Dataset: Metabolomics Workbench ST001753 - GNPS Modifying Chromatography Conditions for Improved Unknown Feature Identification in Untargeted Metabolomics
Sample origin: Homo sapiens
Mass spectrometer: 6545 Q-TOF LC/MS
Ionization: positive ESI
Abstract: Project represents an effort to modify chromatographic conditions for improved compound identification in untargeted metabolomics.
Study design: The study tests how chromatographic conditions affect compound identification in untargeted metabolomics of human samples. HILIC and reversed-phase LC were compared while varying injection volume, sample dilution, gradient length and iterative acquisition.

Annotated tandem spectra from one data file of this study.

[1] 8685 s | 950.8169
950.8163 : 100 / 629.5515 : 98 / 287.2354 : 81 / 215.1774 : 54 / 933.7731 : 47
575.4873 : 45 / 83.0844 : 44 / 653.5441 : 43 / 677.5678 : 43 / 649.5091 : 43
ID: Composition C61H108NO6+; not identified further. Likely class: Glycerolipids. Confidence 0.94.
Annotated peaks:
83.0844 C6H11+
215.1774 C16H23+
287.2354 C20H31O+
629.5515 C41H73O4+
653.5441 C43H73O4+
677.5678 C42H77O6+
950.8163 precursor

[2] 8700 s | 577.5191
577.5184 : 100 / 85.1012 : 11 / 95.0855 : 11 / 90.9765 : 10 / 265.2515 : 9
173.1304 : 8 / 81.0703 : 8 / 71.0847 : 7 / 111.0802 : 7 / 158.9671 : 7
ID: Composition C37H69O4+; not identified further. Likely class: Glycerolipids. Confidence 0.91.
Annotated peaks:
71.0847 C5H11+
81.0703 C6H9+
85.1012 C6H13+
95.0855 C7H11+
111.0802 C7H11O+
265.2515 C18H33O+
577.5184 precursor

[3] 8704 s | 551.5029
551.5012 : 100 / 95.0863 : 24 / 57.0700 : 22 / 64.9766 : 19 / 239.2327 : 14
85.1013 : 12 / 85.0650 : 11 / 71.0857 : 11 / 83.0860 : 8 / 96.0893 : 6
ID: Composition C35H67O4+; not identified further. Likely class: Glycerolipids. Confidence 0.98.
Annotated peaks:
57.0700 C4H9+
71.0857 C5H11+
83.0860 C6H11+
85.0650 C5H9O+
85.1013 C6H13+
95.0863 C7H11+
551.5012 precursor

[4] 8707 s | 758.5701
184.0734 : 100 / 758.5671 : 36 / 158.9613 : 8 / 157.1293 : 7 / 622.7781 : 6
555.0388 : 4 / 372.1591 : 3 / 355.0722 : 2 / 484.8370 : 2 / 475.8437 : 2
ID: Lipid: PC 34:2 (C42H80NO8P, [M+H]+).
Annotated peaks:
184.0734 C5H15NO4P+
758.5671 precursor

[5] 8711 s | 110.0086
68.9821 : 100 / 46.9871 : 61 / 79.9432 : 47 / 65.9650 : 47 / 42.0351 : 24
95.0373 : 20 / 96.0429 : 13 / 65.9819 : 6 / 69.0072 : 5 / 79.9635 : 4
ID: No annotation.

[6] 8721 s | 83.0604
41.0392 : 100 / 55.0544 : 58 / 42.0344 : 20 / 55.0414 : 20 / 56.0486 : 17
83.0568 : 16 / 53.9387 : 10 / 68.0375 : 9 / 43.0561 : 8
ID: Likely formula C4H6N2 ([M+H]+, ion C4H7N2+). Confidence 0.96.
Annotated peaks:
41.0392 C3H5+ loss of CH2N2
42.0344 C2H4N+ loss of C2H3N
56.0486 C3H6N+ loss of HCN

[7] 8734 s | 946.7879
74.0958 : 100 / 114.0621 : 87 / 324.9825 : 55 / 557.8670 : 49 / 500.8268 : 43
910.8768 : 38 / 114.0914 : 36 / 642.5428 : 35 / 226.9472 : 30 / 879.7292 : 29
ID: Not annotated.

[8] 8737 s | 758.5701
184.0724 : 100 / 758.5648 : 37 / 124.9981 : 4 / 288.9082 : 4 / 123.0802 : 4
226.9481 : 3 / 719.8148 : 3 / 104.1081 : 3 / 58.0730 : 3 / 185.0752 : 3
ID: Lipid: PC 34:2 (C42H80NO8P, [M+H]+).
Annotated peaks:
184.0724 C5H15NO4P+
758.5648 precursor

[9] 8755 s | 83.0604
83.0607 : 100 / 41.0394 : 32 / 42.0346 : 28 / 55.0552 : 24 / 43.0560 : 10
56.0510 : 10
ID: Composition C4H7N2+; not identified further. Confidence 1.00.
Annotated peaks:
41.0394 C3H5+ loss of CH2N2
42.0346 C2H4N+ loss of C2H3N
83.0607 precursor

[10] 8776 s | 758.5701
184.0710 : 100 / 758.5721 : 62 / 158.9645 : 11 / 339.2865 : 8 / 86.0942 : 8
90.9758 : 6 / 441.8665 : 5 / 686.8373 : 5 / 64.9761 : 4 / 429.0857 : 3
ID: Level 3: PC 34:2 | C42H80NO8P | [M+H]+.
Annotated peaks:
339.2865 C21H39O3+
758.5721 precursor

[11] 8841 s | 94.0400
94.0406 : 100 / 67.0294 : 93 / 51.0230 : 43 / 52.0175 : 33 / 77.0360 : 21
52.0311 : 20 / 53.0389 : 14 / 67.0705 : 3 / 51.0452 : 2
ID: Likely formula C4H3N3 ([M+H]+, ion C4H4N3+). Confidence 0.95.
Candidates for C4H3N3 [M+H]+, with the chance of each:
2-cyanoethenylcyanamide, N#CC=CNC#N: 0.11
2-(aminomethylidene)propanedinitrile, N#CC(C#N)=CN: 0.08
1H-imidazole-5-carbonitrile, N#Cc1cnc[nH]1: 0.04
imidazole-1-carbonitrile, N#Cn1ccnc1: 0.03
not listed: 0.74
Annotated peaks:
52.0175 C3H2N+ loss of CH2N2
67.0294 C3H3N2+ loss of HCN
94.0406 precursor

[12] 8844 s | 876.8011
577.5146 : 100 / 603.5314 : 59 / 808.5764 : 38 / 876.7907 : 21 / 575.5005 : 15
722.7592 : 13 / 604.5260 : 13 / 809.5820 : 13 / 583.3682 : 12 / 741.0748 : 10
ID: triacylglycerol; TG 52:2; C55H102O6; [M+NH4]+. Sum composition; the individual chains are not resolved.
Annotated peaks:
575.5005 C37H67O4+
577.5146 C37H69O4+
603.5314 C39H71O4+
604.5260 C38H70NO4+
876.7907 precursor

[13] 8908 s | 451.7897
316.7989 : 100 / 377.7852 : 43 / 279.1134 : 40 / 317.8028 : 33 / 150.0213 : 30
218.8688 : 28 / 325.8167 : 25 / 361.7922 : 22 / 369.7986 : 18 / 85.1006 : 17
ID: Unknown.

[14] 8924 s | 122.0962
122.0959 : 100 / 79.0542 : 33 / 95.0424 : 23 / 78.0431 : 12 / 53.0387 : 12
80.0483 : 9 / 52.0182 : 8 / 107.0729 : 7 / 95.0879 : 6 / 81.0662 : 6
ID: Likely formula C8H11N ([M+H]+, ion C8H12N+). Confidence 0.94.
Candidates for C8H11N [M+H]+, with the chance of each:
2,4,6-Trimethylpyridine, Cc1cc(C)nc(C)c1: 0.29
3,5-Xylidine, Cc1cc(C)cc(N)c1: 0.09
not listed: 0.62
Annotated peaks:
52.0182 C3H2N+ loss of C5H10
53.0387 C4H5+ loss of C4H7N
79.0542 C6H7+ loss of C2H5N
80.0483 C5H6N+ loss of C3H6
122.0959 precursor

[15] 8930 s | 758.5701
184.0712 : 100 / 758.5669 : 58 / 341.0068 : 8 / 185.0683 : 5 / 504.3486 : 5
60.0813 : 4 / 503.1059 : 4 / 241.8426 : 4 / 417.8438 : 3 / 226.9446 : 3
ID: phosphatidylcholine; PC 34:2; C42H80NO8P; [M+H]+.

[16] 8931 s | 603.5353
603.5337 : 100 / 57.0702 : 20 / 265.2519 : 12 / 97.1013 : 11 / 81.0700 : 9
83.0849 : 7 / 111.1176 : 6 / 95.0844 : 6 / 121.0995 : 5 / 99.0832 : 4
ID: Composition C39H71O4+; not identified further. Confidence 0.95.
Annotated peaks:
57.0702 C4H9+
81.0700 C6H9+
83.0849 C6H11+
95.0844 C7H11+
97.1013 C7H13+
111.1176 C8H15+
265.2519 C18H33O+
603.5337 precursor

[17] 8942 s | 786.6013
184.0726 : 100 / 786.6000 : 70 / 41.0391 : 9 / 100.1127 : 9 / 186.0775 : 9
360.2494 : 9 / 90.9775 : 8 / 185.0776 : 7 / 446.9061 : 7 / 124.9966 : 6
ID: phosphatidylcholine; PC 36:2; C44H84NO8P; [M+H]+.
Annotated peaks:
41.0391 C3H5+
100.1127 C6H14N+
184.0726 C5H15NO4P+
786.6000 precursor

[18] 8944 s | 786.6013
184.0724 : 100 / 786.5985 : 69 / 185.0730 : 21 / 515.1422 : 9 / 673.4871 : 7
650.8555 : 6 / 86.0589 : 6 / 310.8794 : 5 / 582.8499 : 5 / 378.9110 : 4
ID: phosphatidylcholine; PC 36:2; C44H84NO8P; [M+H]+.
Annotated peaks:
86.0589 C4H8NO+
184.0724 C5H15NO4P+
786.5985 precursor

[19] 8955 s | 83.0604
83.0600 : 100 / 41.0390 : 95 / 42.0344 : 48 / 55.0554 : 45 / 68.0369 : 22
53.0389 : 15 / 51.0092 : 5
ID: Composition C4H7N2+; not identified further. Confidence 1.00.
Annotated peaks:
41.0390 C3H5+ loss of CH2N2
42.0344 C2H4N+ loss of C2H3N
83.0600 precursor

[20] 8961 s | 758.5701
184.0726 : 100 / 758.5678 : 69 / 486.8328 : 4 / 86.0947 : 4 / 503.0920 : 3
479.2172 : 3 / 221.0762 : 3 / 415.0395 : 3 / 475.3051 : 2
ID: Lipid: PC 34:2 (C42H80NO8P, [M+H]+). Only the total of carbons and double bonds is known.
Annotated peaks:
184.0726 C5H15NO4P+
758.5678 precursor

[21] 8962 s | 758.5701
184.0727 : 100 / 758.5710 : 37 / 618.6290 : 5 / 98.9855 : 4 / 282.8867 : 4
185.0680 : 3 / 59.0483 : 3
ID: [M+H]+ of PC 34:2, C42H80NO8P (rule-based lipid annotation).
Annotated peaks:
184.0727 C5H15NO4P+
758.5710 precursor

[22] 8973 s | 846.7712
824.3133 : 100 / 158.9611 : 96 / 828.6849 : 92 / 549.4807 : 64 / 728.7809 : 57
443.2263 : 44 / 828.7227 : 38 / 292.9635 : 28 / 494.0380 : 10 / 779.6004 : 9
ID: Unknown.

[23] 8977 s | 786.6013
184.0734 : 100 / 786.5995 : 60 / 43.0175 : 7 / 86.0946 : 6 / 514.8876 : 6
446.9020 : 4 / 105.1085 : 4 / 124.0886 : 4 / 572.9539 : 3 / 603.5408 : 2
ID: phosphatidylcholine; PC 36:2; C44H84NO8P; [M+H]+.
Annotated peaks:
43.0175 C2H3O+
184.0734 C5H15NO4P+
786.5995 precursor

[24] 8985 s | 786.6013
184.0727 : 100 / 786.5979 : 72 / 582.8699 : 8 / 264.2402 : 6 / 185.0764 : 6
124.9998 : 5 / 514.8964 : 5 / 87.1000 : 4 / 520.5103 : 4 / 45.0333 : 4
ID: Fragments are those of a phosphatidylcholine. Mass fits PC 36:2, C44H84NO8P, as [M+H]+.
Annotated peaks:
124.9998 C2H6O4P+
184.0727 C5H15NO4P+
786.5979 precursor

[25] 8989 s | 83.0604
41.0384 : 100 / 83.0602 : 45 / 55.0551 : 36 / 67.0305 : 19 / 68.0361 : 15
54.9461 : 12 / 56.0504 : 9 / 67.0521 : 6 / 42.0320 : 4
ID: Likely formula C4H6N2 ([M+H]+, ion C4H7N2+). Confidence 0.92.
Annotated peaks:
41.0384 C3H5+ loss of CH2N2
56.0504 C3H6N+ loss of HCN
83.0602 precursor

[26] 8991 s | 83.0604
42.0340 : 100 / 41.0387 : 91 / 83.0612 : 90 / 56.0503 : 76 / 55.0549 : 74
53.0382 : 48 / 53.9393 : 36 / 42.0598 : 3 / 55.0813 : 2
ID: Composition C4H7N2+; not identified further. Confidence 1.00.
Annotated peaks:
41.0387 C3H5+ loss of CH2N2
42.0340 C2H4N+ loss of C2H3N
56.0503 C3H6N+ loss of HCN
83.0612 precursor

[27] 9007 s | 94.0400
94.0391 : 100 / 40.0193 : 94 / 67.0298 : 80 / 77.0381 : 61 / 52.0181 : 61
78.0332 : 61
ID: Likely formula C4H3N3 ([M+H]+, ion C4H4N3+). Confidence 0.93.
Candidates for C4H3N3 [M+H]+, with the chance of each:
2-(aminomethylidene)propanedinitrile, N#CC(C#N)=CN: 0.13
2-cyanoethenylcyanamide, N#CC=CNC#N: 0.10
imidazole-1-carbonitrile, N#Cn1ccnc1: 0.04
1H-imidazole-5-carbonitrile, N#Cc1cnc[nH]1: 0.04
not listed: 0.69
Annotated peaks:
40.0193 C2H2N+ loss of C2H2N2
52.0181 C3H2N+ loss of CH2N2
67.0298 C3H3N2+ loss of HCN
94.0391 precursor

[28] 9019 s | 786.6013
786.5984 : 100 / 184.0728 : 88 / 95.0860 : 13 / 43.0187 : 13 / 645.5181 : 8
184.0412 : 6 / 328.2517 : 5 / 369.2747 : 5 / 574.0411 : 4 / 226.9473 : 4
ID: PC 36:2, C44H84NO8P, [M+H]+; phosphatidylcholine by its class-specific fragments.
Annotated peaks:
43.0187 C2H3O+
95.0860 C7H11+
184.0728 C5H15NO4P+
369.2747 C18H42O5P+
645.5181 C37H74O6P+
786.5984 precursor

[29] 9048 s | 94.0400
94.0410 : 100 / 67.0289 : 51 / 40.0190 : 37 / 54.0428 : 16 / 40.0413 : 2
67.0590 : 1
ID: Likely formula C4H3N3 ([M+H]+, ion C4H4N3+). Confidence 0.97.
Candidates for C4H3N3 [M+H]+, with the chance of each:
2-(cyanomethylideneamino)acetonitrile, N#CC=NCC#N: 0.08
1H-imidazole-5-carbonitrile, N#Cc1cnc[nH]1: 0.04
2-(aminomethylidene)propanedinitrile, N#CC(C#N)=CN: 0.03
not listed: 0.85
Annotated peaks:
40.0190 C2H2N+ loss of C2H2N2
67.0289 C3H3N2+ loss of HCN
94.0410 precursor

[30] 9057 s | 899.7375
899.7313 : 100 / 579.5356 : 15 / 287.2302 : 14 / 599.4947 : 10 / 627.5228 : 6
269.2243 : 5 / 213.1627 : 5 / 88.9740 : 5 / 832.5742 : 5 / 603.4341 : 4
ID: Unassigned.

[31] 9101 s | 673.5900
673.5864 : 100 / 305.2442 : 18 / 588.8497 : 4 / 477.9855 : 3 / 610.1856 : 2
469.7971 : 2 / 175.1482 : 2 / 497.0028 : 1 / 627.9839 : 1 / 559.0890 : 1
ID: Unknown.

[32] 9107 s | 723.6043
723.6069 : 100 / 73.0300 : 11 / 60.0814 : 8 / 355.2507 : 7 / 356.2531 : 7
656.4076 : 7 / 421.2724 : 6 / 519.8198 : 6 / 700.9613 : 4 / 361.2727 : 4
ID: Not annotated.

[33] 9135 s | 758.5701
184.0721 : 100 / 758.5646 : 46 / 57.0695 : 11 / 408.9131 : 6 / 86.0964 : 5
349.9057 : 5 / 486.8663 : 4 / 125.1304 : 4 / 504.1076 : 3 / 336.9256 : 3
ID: PC 34:2, C42H80NO8P, [M+H]+; phosphatidylcholine by its class-specific fragments.
Annotated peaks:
57.0695 C4H9+
86.0964 C5H12N+
184.0721 C5H15NO4P+
758.5646 precursor

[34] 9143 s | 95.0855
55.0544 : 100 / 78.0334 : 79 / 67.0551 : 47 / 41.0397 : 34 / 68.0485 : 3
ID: Composition C7H11+; not identified further. Confidence 0.96.
Annotated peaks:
41.0397 C3H5+ loss of C4H6
55.0544 C4H7+ loss of C3H4
67.0551 C5H7+ loss of C2H4

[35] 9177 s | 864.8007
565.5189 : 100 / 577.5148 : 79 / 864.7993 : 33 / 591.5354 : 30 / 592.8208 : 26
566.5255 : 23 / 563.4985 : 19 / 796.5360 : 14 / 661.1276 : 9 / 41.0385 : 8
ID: Level 3: TG 51:1 | C54H102O6 | [M+NH4]+.
Annotated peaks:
41.0385 C3H5+
563.4985 C36H67O4+
565.5189 C36H69O4+
577.5148 C37H69O4+
591.5354 C38H71O4+
864.7993 precursor

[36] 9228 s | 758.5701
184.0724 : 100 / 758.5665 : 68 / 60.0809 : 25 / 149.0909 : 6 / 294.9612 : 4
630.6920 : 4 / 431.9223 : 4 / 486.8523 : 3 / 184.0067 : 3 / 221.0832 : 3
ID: phosphatidylcholine; PC 34:2; C42H80NO8P; [M+H]+. Sum composition; the individual chains are not resolved.
Annotated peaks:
60.0809 C3H10N+
184.0724 C5H15NO4P+
758.5665 precursor

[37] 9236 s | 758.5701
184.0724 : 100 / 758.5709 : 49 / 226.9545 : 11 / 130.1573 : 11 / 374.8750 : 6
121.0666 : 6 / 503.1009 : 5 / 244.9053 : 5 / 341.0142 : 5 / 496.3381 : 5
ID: Level 3: PC 34:2 | C42H80NO8P | [M+H]+.
Annotated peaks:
184.0724 C5H15NO4P+
496.3381 C24H51NO7P+
758.5709 precursor

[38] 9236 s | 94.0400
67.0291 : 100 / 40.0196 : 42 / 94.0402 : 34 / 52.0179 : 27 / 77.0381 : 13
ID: Likely formula C4H3N3 ([M+H]+, ion C4H4N3+). Confidence 0.99.
Candidates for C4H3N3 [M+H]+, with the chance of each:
1H-imidazole-5-carbonitrile, N#Cc1cnc[nH]1: 0.08
2-(aminomethylidene)propanedinitrile, N#CC(C#N)=CN: 0.07
not listed: 0.85
Annotated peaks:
52.0179 C3H2N+ loss of CH2N2
67.0291 C3H3N2+ loss of HCN
94.0402 precursor
